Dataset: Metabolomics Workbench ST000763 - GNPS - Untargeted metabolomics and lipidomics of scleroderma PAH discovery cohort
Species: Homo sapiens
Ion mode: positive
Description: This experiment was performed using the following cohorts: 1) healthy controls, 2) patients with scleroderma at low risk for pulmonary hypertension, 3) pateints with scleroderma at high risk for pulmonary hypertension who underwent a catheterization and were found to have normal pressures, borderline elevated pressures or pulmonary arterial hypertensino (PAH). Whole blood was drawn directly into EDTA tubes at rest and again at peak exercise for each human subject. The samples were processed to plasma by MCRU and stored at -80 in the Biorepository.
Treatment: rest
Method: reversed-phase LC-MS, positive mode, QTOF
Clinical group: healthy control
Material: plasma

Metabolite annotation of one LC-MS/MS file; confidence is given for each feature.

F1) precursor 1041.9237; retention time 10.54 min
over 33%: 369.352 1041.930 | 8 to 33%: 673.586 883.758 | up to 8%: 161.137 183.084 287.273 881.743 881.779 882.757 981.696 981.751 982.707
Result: Not annotated.

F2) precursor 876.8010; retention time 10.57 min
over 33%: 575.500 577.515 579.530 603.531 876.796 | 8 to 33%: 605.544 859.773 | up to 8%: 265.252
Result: Lipid: TG 52:2 (C55H102O6, [M+NH4]+). Sum composition; the individual chains are not resolved.
Peaks:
265.252 C18H33O+
575.500 C37H67O4+
859.773 C55H103O6+ (NH3 lost)
876.796 C55H106NO6+ (precursor)

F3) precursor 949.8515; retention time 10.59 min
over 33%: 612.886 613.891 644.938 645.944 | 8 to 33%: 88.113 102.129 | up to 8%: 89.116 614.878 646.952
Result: Unknown.

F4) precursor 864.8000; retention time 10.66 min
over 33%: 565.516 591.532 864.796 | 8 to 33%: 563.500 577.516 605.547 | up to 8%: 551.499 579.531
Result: [M+NH4]+ of TG 51:1, C54H102O6 (rule-based lipid annotation).
Peaks:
565.516 C36H69O4+
577.516 C37H69O4+
591.532 C38H71O4+
605.547 C39H73O4+
864.796 C54H106NO6+ (precursor)

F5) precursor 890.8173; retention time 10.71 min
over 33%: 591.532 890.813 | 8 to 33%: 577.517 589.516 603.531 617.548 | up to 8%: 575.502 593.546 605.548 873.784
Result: Level 3: TG 53:2 | C56H104O6 | [M+NH4]+. Sum composition; the individual chains are not resolved.
Peaks:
575.502 C37H67O4+
577.517 C37H69O4+
589.516 C38H69O4+
591.532 C38H71O4+
605.548 C39H73O4+
617.548 C40H73O4+
890.813 C56H108NO6+ (precursor)
